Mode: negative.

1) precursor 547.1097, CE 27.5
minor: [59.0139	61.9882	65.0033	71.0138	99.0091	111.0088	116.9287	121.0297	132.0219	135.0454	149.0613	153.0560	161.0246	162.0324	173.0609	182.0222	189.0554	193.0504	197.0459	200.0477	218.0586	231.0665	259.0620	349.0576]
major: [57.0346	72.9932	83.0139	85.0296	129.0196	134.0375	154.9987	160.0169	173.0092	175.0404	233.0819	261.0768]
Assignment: Tentative composition C25H23O14-. (p = 0.76).
Peaks:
57.0346 C3H5O-
59.0139 C2H3O2-
72.9932 C2HO3-
83.0139 C4H3O2-
85.0296 C4H5O2-
121.0297 C7H5O2-
129.0196 C5H5O4-
134.0375 C8H6O2-•
149.0613 C9H9O2-
161.0246 C9H5O3-
173.0092 C6H5O6-
175.0404 C10H7O3-
193.0504 C10H9O4-
233.0819 C13H13O4-
261.0768 C14H13O5-

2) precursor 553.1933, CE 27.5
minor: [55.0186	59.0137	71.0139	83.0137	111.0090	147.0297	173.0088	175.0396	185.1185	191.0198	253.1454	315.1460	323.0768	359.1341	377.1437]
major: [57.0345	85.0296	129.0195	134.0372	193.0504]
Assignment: Likely formula C26H34O13 ([M-H]-, ion C26H33O13-). (p = 0.99).
Peaks:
57.0345 C3H5O-
83.0137 C4H3O2-
85.0296 C4H5O2-
111.0090 C5H3O3-
129.0195 C5H5O4-
134.0372 C8H6O2-•
173.0088 C6H5O6-
185.1185 C10H17O3-
191.0198 C6H7O7-
193.0504 C10H9O4-
253.1454 C14H21O4-

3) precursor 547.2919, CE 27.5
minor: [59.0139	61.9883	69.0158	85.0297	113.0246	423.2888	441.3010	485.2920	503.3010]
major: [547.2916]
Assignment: Composition C30H43O9-; not identified further. (p = 1.00).
Peaks:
59.0139 C2H3O2-
85.0297 C4H5O2-
113.0246 C5H5O3-
441.3010 C28H41O4- (loss of C2H2O5)
485.2920 C29H41O6- (loss of CH2O3)
503.3010 C29H43O7- (loss of CO2)
547.2916 C30H43O9- (precursor)

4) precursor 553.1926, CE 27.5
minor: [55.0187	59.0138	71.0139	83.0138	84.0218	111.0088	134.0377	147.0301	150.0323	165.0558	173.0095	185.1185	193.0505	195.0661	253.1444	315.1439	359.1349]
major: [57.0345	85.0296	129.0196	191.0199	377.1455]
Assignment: Likely formula C26H34O13 ([M-H]-, ion C26H33O13-). (p = 0.98).
Peaks:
57.0345 C3H5O-
59.0138 C2H3O2-
85.0296 C4H5O2-
111.0088 C5H3O3-
129.0196 C5H5O4-
147.0301 C5H7O5-
165.0558 C9H9O3-
173.0095 C6H5O6-
185.1185 C10H17O3-
191.0199 C6H7O7-
253.1444 C14H21O4-
377.1455 C16H25O10- (loss of C10H8O3)

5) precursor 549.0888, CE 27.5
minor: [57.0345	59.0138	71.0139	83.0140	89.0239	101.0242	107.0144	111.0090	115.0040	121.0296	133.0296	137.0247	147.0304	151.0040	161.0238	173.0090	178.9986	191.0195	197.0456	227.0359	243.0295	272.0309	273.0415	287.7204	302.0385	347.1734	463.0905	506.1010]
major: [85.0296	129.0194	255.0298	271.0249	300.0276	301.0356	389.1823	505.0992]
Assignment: Likely formula C24H22O15 ([M-H]-, ion C24H21O15-). (p = 0.96).
Ranked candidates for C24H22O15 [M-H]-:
Quercetin 3-O-malonylglucoside, O=C(O)CC(=O)OCC1OC(Oc2c(-c3ccc(O)c(O)c3)oc3cc(O)cc(O)c3c2=O)C(O)C(O)C1O, p=0.30
O=C(O)CC(=O)OC1C(Oc2c(-c3ccc(O)c(O)c3)oc3cc(O)cc(O)c3c2=O)OC(CO)C(O)C1O, p=0.08
O=C(O)CC(=O)OC1C(O)C(CO)OC(Oc2c(-c3ccc(O)c(O)c3)oc3cc(O)cc(O)c3c2=O)C1O, p=0.06
not listed, p=0.56
Peaks:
59.0138 C2H3O2-
71.0139 C3H3O2-
85.0296 C4H5O2-
111.0090 C5H3O3-
121.0296 C7H5O2-
129.0194 C5H5O4-
173.0090 C6H5O6-
197.0456 C9H9O5-
243.0295 C13H7O5-
300.0276 C15H8O7-•
301.0356 C15H9O7-
505.0992 C23H21O13- (loss of CO2)

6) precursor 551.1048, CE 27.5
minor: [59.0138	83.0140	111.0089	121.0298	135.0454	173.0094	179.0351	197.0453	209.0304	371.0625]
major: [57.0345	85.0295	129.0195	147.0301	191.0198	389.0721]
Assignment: Likely formula C24H24O15 ([M-H]-, ion C24H23O15-). Class: Organooxygen compounds. (p = 1.00).
Ranked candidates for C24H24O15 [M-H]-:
COc1cc(C(=O)OC(C(=O)O)C(O)C(O)C(OC(=O)C=Cc2ccc(O)c(O)c2)C(=O)O)cc(OC)c1O (in silico), p=0.08
COc1cc(C(=O)OC(C(=O)O)C(O)C(OC(=O)C=Cc2ccc(O)c(O)c2)C(O)C(=O)O)cc(OC)c1O (in silico), p=0.03
COc1cc(C(=O)OC(C(O)C(=O)O)C(O)C(OC(=O)C=Cc2ccc(O)c(O)c2)C(=O)O)cc(OC)c1O (in silico), p=0.03
not listed, p=0.86
Peaks:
57.0345 C3H5O-
59.0138 C2H3O2-
85.0295 C4H5O2-
111.0089 C5H3O3-
129.0195 C5H5O4-
135.0454 C8H7O2-
147.0301 C5H7O5-
173.0094 C6H5O6-
179.0351 C9H7O4-
191.0198 C6H7O7-
197.0453 C9H9O5-
209.0304 C6H9O8-
389.0721 C15H17O12- (loss of C9H6O3)

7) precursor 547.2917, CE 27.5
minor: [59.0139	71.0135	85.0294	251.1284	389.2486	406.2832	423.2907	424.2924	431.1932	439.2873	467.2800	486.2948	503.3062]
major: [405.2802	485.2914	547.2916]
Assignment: Likely formula C30H44O9 ([M-H]-, ion C30H43O9-). (p = 0.97).
Peaks:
59.0139 C2H3O2-
85.0294 C4H5O2-
389.2486 C27H33O2- (loss of C3H10O7)
405.2802 C28H37O2- (loss of C2H6O7)
423.2907 C28H39O3- (loss of C2H4O6)
467.2800 C29H39O5- (loss of CH4O4)
485.2914 C29H41O6- (loss of CH2O3)
547.2916 C30H43O9- (precursor)

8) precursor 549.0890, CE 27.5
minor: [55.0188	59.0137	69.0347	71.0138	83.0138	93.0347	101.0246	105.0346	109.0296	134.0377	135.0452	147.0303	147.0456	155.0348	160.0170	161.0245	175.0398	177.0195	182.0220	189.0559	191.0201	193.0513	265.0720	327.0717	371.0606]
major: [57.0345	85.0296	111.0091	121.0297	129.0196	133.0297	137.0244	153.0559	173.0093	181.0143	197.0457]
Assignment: Likely formula C24H22O15 ([M-H]-, ion C24H21O15-). (p = 0.99).
Peaks:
57.0345 C3H5O-
71.0138 C3H3O2-
83.0138 C4H3O2-
85.0296 C4H5O2-
105.0346 C7H5O-
109.0296 C6H5O2-
111.0091 C5H3O3-
121.0297 C7H5O2-
129.0196 C5H5O4-
133.0297 C8H5O2-
135.0452 C8H7O2-
137.0244 C7H5O3-
147.0303 C5H7O5-
147.0456 C9H7O2-
153.0559 C8H9O3-
173.0093 C6H5O6-
177.0195 C9H5O4-
181.0143 C8H5O5-
191.0201 C6H7O7-
197.0457 C9H9O5-
327.0717 C14H15O9-

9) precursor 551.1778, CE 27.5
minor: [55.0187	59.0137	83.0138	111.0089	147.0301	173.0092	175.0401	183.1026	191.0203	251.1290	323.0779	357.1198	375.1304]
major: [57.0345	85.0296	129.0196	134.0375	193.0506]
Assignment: Composition C26H31O13-; not identified further. (p = 1.00).
Peaks:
57.0345 C3H5O-
85.0296 C4H5O2-
111.0089 C5H3O3-
129.0196 C5H5O4-
134.0375 C8H6O2-•
147.0301 C5H7O5-
173.0092 C6H5O6-
183.1026 C10H15O3-
193.0506 C10H9O4-
251.1290 C14H19O4-

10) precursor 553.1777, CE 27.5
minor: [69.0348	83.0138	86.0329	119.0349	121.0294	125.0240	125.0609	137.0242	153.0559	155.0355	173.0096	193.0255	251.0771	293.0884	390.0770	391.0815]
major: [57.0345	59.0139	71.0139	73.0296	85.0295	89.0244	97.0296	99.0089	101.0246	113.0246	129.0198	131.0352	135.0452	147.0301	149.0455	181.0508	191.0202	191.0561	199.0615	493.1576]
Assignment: Composition C22H33O16-; not identified further. Class: Organooxygen compounds. (p = 0.99).
Peaks:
57.0345 C3H5O-
59.0139 C2H3O2-
69.0348 C4H5O-
71.0139 C3H3O2-
73.0296 C3H5O2-
83.0138 C4H3O2-
85.0295 C4H5O2-
89.0244 C3H5O3-
97.0296 C5H5O2-
99.0089 C4H3O3-
101.0246 C4H5O3-
113.0246 C5H5O3-
119.0349 C4H7O4-
121.0294 C7H5O2-
125.0240 C6H5O3-
125.0609 C7H9O2-
129.0198 C5H5O4-
131.0352 C5H7O4-
135.0452 C8H7O2-
137.0242 C7H5O3-
147.0301 C5H7O5-
149.0455 C5H9O5-
153.0559 C8H9O3-
155.0355 C7H7O4-
173.0096 C6H5O6-
181.0508 C9H9O4-
191.0202 C6H7O7-
191.0561 C7H11O6-
199.0615 C9H11O5-
251.0771 C9H15O8-
293.0884 C11H17O9-
493.1576 C20H29O14- (loss of C2H4O2)

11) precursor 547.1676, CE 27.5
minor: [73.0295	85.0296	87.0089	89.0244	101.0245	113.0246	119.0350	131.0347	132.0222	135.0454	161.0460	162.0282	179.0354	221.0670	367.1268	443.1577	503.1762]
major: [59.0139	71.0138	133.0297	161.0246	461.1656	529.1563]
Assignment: Likely formula C23H32O15 ([M-H]-, ion C23H31O15-). (p = 0.98).
Peaks:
59.0139 C2H3O2-
71.0138 C3H3O2-
73.0295 C3H5O2-
85.0296 C4H5O2-
89.0244 C3H5O3-
101.0245 C4H5O3-
113.0246 C5H5O3-
133.0297 C8H5O2-
135.0454 C8H7O2-
161.0246 C9H5O3-
161.0460 C6H9O5-
443.1577 C20H27O11- (loss of C3H4O4)
461.1656 C20H29O12- (loss of C3H2O3)
529.1563 C23H29O14- (loss of H2O)

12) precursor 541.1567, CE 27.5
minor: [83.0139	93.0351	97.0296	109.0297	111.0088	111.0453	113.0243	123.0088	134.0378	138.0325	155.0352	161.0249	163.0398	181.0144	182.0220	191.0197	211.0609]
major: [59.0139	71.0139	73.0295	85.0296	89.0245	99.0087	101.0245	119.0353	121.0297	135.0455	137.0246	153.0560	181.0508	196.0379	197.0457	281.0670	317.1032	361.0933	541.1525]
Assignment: Likely formula C24H30O14 ([M-H]-, ion C24H29O14-). (p = 0.96).
Peaks:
59.0139 C2H3O2-
71.0139 C3H3O2-
73.0295 C3H5O2-
85.0296 C4H5O2-
89.0245 C3H5O3-
97.0296 C5H5O2-
99.0087 C4H3O3-
101.0245 C4H5O3-
109.0297 C6H5O2-
113.0243 C5H5O3-
119.0353 C4H7O4-
121.0297 C7H5O2-
135.0455 C8H7O2-
137.0246 C7H5O3-
153.0560 C8H9O3-
155.0352 C7H7O4-
163.0398 C9H7O3-
181.0508 C9H9O4-
196.0379 C9H8O5-•
197.0457 C9H9O5-
211.0609 C10H11O5-
281.0670 C13H13O7-
317.1032 C17H17O6-
361.0933 C18H17O8- (loss of C6H12O6)
541.1525 C24H29O14- (precursor)

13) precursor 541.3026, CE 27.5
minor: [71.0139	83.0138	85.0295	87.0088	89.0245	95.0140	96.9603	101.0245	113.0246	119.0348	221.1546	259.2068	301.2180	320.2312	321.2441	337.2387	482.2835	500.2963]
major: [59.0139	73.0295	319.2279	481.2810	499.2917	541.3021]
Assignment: Composition C28H45O10-; not identified further. (p = 1.00).
Peaks:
59.0139 C2H3O2-
71.0139 C3H3O2-
73.0295 C3H5O2-
83.0138 C4H3O2-
85.0295 C4H5O2-
89.0245 C3H5O3-
101.0245 C4H5O3-
113.0246 C5H5O3-
301.2180 C20H29O2-
319.2279 C20H31O3-
321.2441 C20H33O3-
337.2387 C20H33O4-
481.2810 C26H41O8- (loss of C2H4O2)
499.2917 C26H43O9- (loss of C2H2O)
541.3021 C28H45O10- (precursor)

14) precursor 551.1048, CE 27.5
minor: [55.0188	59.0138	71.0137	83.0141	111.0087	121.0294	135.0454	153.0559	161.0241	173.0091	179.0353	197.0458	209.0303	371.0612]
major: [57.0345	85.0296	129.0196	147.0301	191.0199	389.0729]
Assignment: Likely formula C24H24O15 ([M-H]-, ion C24H23O15-). Class: Organooxygen compounds. (p = 1.00).
Ranked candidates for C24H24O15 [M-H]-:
COc1cc(C(=O)OC(C(=O)O)C(O)C(O)C(OC(=O)C=Cc2ccc(O)c(O)c2)C(=O)O)cc(OC)c1O (in silico), p=0.08
COc1cc(C(=O)OC(C(=O)O)C(O)C(OC(=O)C=Cc2ccc(O)c(O)c2)C(O)C(=O)O)cc(OC)c1O (in silico), p=0.03
COc1cc(C(=O)OC(C(O)C(=O)O)C(O)C(OC(=O)C=Cc2ccc(O)c(O)c2)C(=O)O)cc(OC)c1O (in silico), p=0.03
not listed, p=0.86
Peaks:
57.0345 C3H5O-
59.0138 C2H3O2-
85.0296 C4H5O2-
111.0087 C5H3O3-
129.0196 C5H5O4-
147.0301 C5H7O5-
173.0091 C6H5O6-
191.0199 C6H7O7-
197.0458 C9H9O5-
209.0303 C6H9O8-
389.0729 C15H17O12- (loss of C9H6O3)

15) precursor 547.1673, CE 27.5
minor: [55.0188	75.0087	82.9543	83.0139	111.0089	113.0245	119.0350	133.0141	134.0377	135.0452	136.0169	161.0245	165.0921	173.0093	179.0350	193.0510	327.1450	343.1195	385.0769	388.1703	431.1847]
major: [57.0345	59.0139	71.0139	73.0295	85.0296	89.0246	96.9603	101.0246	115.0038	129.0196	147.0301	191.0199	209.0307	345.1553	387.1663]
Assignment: Composition C23H31O15-; not identified further. (p = 0.99).
Peaks:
57.0345 C3H5O-
59.0139 C2H3O2-
71.0139 C3H3O2-
73.0295 C3H5O2-
83.0139 C4H3O2-
85.0296 C4H5O2-
89.0246 C3H5O3-
101.0246 C4H5O3-
111.0089 C5H3O3-
113.0245 C5H5O3-
115.0038 C4H3O4-
119.0350 C4H7O4-
129.0196 C5H5O4-
133.0141 C4H5O5-
135.0452 C8H7O2-
147.0301 C5H7O5-
161.0245 C9H5O3-
165.0921 C10H13O2-
173.0093 C6H5O6-
191.0199 C6H7O7-
209.0307 C6H9O8-
345.1553 C16H25O8-
385.0769 C16H17O11- (loss of C7H14O4)
387.1663 C18H27O9- (loss of C5H4O6)

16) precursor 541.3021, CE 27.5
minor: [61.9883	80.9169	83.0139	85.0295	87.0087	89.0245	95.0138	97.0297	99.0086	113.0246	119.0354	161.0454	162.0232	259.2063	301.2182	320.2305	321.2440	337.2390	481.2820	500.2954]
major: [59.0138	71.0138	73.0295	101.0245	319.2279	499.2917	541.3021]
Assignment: Composition C28H45O10-; not identified further. Class: Prenol lipids. (p = 1.00).
Peaks:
59.0138 C2H3O2-
71.0138 C3H3O2-
73.0295 C3H5O2-
83.0139 C4H3O2-
85.0295 C4H5O2-
89.0245 C3H5O3-
101.0245 C4H5O3-
113.0246 C5H5O3-
119.0354 C4H7O4-
301.2182 C20H29O2-
319.2279 C20H31O3-
321.2440 C20H33O3-
337.2390 C20H33O4-
481.2820 C26H41O8- (loss of C2H4O2)
499.2917 C26H43O9- (loss of C2H2O)
541.3021 C28H45O10- (precursor)

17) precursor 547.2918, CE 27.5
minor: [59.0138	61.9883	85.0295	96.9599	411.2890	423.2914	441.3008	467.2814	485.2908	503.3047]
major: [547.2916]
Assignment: Composition C30H43O9-; not identified further. (p = 1.00).
Peaks:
59.0138 C2H3O2-
85.0295 C4H5O2-
423.2914 C28H39O3- (loss of C2H4O6)
441.3008 C28H41O4- (loss of C2H2O5)
467.2814 C29H39O5- (loss of CH4O4)
485.2908 C29H41O6- (loss of CH2O3)
547.2916 C30H43O9- (precursor)

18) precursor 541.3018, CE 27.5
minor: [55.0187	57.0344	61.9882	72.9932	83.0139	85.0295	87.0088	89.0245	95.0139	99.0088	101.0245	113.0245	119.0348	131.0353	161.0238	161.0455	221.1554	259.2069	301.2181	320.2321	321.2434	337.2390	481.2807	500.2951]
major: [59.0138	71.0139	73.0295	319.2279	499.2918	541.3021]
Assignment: Composition C28H45O10-; not identified further. (p = 0.99).
Peaks:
57.0344 C3H5O-
59.0138 C2H3O2-
71.0139 C3H3O2-
73.0295 C3H5O2-
83.0139 C4H3O2-
85.0295 C4H5O2-
89.0245 C3H5O3-
101.0245 C4H5O3-
113.0245 C5H5O3-
119.0348 C4H7O4-
301.2181 C20H29O2-
319.2279 C20H31O3-
321.2434 C20H33O3-
337.2390 C20H33O4-
481.2807 C26H41O8- (loss of C2H4O2)
499.2918 C26H43O9- (loss of C2H2O)
541.3021 C28H45O10- (precursor)

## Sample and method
Species named by the depositors: Leonurus japonicus
Instrument: Q Exactive
Title: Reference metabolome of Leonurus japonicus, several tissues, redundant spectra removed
